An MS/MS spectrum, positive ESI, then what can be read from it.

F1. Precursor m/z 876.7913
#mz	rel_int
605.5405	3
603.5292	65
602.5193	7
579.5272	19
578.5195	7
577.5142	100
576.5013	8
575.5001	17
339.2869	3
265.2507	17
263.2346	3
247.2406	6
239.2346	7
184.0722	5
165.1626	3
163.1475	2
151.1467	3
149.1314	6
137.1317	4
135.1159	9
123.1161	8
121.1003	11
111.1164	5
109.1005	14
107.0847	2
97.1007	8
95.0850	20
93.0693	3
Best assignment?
Peaks explained: 603.5292 C39H71O4+, 577.5142 C37H69O4+, 95.0850 C7H11+. Level 3: TG 52:2 | C55H102O6 | [M+NH4]+. Eluted at 3.0 min.

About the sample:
Sample origin: Mus musculus
Method: LC-MS/MS lipidomics, HSS T3 column, Velos Orbitrap, positive mode
Strain: C57BL/6J
Material: lung
Title: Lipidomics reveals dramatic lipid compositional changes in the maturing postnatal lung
